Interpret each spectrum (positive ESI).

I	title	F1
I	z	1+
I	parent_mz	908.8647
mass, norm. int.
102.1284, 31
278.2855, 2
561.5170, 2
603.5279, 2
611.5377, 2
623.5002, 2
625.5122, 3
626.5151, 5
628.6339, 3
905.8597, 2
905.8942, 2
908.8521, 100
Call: Ion formula C57H114NO6+; adduct and structure open. (p = 0.93). Retention 632 s.
Annotated peaks: 278.2855 C19H36N+

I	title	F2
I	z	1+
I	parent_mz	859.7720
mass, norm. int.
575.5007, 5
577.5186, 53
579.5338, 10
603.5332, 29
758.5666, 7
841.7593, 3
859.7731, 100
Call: Ion C55H103O6+, likely [M+H]+ of C55H102O6; structure open. Likely class: Glycerolipids. (p = 0.97). Retention 636 s.
Annotated peaks: 575.5007 C37H67O4+; 577.5186 C37H69O4+; 579.5338 C37H71O4+; 603.5332 C39H71O4+; 859.7731 C55H103O6+ (precursor)

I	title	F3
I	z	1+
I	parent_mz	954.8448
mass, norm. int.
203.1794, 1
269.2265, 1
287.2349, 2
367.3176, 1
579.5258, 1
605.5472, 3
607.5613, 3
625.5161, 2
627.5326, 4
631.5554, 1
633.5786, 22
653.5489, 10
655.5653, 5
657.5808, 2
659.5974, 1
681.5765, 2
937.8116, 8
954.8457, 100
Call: Ion formula C61H112NO6+; adduct and structure open. Likely class: Glycerolipids. (p = 1.00). Retention 647 s.
Annotated peaks: 203.1794 C15H23+; 269.2265 C20H29+; 625.5161 C41H69O4+; 627.5326 C41H71O4+; 633.5786 C41H77O4+; 653.5489 C43H73O4+; 655.5653 C43H75O4+; 657.5808 C43H77O4+; 659.5974 C43H79O4+; 954.8457 C61H112NO6+ (precursor)

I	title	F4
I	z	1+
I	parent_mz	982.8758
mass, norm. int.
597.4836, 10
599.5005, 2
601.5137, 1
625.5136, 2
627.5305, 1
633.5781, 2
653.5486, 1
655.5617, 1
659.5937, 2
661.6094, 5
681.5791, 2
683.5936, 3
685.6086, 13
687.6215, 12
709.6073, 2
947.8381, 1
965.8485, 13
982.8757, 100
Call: Level 4: C63H116NO6+. Retention 658 s.
Annotated peaks: 599.5005 C39H67O4+; 653.5486 C43H73O4+; 681.5791 C45H77O4+; 687.6215 C44H81NO4+•; 947.8381 C63H111O5+ (H2O + NH3 lost); 965.8485 C63H113O6+ (NH3 lost); 982.8757 C63H116NO6+ (precursor)

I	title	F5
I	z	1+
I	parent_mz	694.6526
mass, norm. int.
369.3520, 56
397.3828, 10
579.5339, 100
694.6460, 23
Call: Fragments are those of a cholesteryl ester. Mass fits CE 20:2, C47H80O2, as [M+NH4]+. The chain is known only by its carbons and double bonds. Retention 664 s.
Annotated peaks: 369.3520 C27H45+; 397.3828 C29H49+; 694.6460 C47H84NO2+ (precursor)

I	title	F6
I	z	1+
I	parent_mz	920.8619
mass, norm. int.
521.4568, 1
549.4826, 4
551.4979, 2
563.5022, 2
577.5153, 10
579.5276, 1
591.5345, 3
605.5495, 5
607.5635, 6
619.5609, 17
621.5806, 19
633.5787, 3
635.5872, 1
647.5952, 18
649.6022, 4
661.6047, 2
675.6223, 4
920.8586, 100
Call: Ion formula C58H114NO6+; adduct and structure open. Likely class: Glycerolipids. (p = 1.00). Retention 670 s.
Annotated peaks: 521.4568 C33H61O4+; 563.5022 C36H67O4+; 591.5345 C38H71O4+; 605.5495 C39H73O4+; 607.5635 C39H75O4+; 621.5806 C40H77O4+; 633.5787 C41H77O4+; 647.5952 C42H79O4+; 661.6047 C42H79NO4+•; 920.8586 C58H114NO6+ (precursor)

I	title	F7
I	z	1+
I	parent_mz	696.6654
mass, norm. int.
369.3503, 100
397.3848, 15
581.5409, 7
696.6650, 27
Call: cholesteryl ester; CE 20:1; C47H82O2; [M+NH4]+. Retention 674 s.
Annotated peaks: 369.3503 C27H45+; 397.3848 C29H49+; 696.6650 C47H86NO2+ (precursor)

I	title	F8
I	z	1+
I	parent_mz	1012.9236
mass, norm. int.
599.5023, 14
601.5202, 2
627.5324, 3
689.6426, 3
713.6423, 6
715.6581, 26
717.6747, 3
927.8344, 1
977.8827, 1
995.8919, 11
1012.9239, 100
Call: Ion formula C65H122NO6+; adduct and structure open. Likely class: Glycerolipids. (p = 1.00). Retention 683 s.
Annotated peaks: 599.5023 C39H67O4+; 601.5202 C39H69O4+; 627.5324 C41H71O4+; 689.6426 C45H85O4+; 713.6423 C47H85O4+; 715.6581 C47H87O4+; 717.6747 C47H89O4+; 927.8344 C60H111O6+ (C5H11N lost); 1012.9239 C65H122NO6+ (precursor)

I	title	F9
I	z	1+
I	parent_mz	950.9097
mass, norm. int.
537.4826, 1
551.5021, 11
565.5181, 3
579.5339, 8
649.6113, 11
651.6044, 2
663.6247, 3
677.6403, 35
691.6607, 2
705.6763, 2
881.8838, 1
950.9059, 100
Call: Lipid: TG 57:0 (C60H116O6, [M+NH4]+). Retention 700 s.
Annotated peaks: 551.5021 C35H67O4+; 565.5181 C36H69O4+; 579.5339 C37H71O4+; 649.6113 C42H81O4+; 691.6607 C45H87O4+; 705.6763 C46H89O4+; 950.9059 C60H120NO6+ (precursor)

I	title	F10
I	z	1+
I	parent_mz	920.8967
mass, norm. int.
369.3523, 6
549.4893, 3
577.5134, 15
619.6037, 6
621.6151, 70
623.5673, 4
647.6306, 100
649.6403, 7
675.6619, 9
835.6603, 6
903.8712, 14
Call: Best ion formula, uncertain: C59H118NO5+. Retention 706 s.
Annotated peaks: 369.3523 C27H45+; 619.6037 C41H79O3+; 621.6151 C41H81O3+; 647.6306 C43H83O3+; 675.6619 C45H87O3+; 903.8712 C59H115O5+ (NH3 lost)

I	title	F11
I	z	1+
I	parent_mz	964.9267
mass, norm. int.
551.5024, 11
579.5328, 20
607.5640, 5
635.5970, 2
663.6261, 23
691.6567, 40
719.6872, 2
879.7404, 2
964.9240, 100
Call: Level 3: TG 58:0 | C61H118O6 | [M+NH4]+. Retention 710 s.
Annotated peaks: 551.5024 C35H67O4+; 579.5328 C37H71O4+; 607.5640 C39H75O4+; 635.5970 C41H79O4+; 663.6261 C43H83O4+; 691.6567 C45H87O4+; 964.9240 C61H122NO6+ (precursor)

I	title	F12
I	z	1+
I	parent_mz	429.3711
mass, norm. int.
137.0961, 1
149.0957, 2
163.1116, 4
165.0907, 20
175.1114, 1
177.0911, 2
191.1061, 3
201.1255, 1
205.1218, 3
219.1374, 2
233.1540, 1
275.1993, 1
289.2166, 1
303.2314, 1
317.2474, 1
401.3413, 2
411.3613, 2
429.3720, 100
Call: Ion formula C29H49O2+; adduct and structure open. Likely class: Prenol lipids. (p = 0.99). Retention 721 s.
Annotated peaks: 137.0961 C9H13O+; 149.0957 C10H13O+; 163.1116 C11H15O+; 165.0907 C10H13O2+; 175.1114 C12H15O+; 177.0911 C11H13O2+; 191.1061 C12H15O2+; 205.1218 C13H17O2+; 219.1374 C14H19O2+; 233.1540 C15H21O2+; 303.2314 C20H31O2+; 401.3413 C27H45O2+ (C2H4 lost); 411.3613 C29H47O+ (H2O lost); 429.3720 C29H49O2+ (precursor)

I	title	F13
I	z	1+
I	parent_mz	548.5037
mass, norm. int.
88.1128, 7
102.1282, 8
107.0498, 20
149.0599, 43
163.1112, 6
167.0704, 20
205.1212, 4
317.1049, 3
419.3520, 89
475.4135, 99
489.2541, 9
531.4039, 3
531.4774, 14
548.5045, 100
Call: Ion formula C35H66NO3+; adduct and structure open. Likely class: Fatty Acyls. (p = 1.00). Retention 867 s.
Annotated peaks: 107.0498 C7H7O+; 149.0599 C9H9O2+; 163.1112 C11H15O+; 167.0704 C9H11O3+; 419.3520 C27H47O3+; 475.4135 C31H55O3+ (C4H11N lost); 531.4774 C35H63O3+ (NH3 lost); 548.5045 C35H66NO3+ (precursor)

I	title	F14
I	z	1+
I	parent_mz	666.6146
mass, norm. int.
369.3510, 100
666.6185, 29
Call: cholesteryl ester; CE 18:2; C45H76O2; [M+NH4]+. Double-bond position and branching are not determined. Retention 886 s.
Annotated peaks: 369.3510 C27H45+; 666.6185 C45H80NO2+ (precursor)

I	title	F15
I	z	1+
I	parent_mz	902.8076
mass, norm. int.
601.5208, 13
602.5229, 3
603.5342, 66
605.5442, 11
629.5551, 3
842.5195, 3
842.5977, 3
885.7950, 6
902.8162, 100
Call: Best ion formula, uncertain: C57H108NO6+. Retention 888 s.
Annotated peaks: 601.5208 C39H69O4+; 603.5342 C39H71O4+; 629.5551 C41H73O4+; 885.7950 C57H105O6+ (NH3 lost); 902.8162 C57H108NO6+ (precursor)

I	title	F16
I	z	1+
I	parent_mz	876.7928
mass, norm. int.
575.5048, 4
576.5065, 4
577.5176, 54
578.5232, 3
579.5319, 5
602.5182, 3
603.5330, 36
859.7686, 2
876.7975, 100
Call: Ion C55H106NO6+, likely [M+NH4]+ of C55H102O6; structure open. Likely class: Glycerolipids. (p = 1.00). Retention 911 s.
Annotated peaks: 575.5048 C37H67O4+; 577.5176 C37H69O4+; 579.5319 C37H71O4+; 603.5330 C39H71O4+; 876.7975 C55H106NO6+ (precursor)

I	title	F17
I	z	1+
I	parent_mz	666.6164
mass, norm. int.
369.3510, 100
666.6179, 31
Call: cholesteryl ester; CE 18:2; C45H76O2; [M+NH4]+. Double-bond position and branching are not determined. Retention 924 s.
Annotated peaks: 369.3510 C27H45+; 666.6179 C45H80NO2+ (precursor)

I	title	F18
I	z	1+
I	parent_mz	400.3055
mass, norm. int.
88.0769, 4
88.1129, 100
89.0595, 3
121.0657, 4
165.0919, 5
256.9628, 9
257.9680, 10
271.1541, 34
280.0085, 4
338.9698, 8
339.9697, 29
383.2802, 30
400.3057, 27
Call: Ion formula C22H42NO5+; adduct and structure open. (p = 0.98). Retention 1116 s.
Annotated peaks: 121.0657 C8H9O+; 165.0919 C10H13O2+; 271.1541 C14H23O5+; 383.2802 C22H39O5+ (NH3 lost); 400.3057 C22H42NO5+ (precursor)

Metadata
This injection: run type: pooled QC
Dataset: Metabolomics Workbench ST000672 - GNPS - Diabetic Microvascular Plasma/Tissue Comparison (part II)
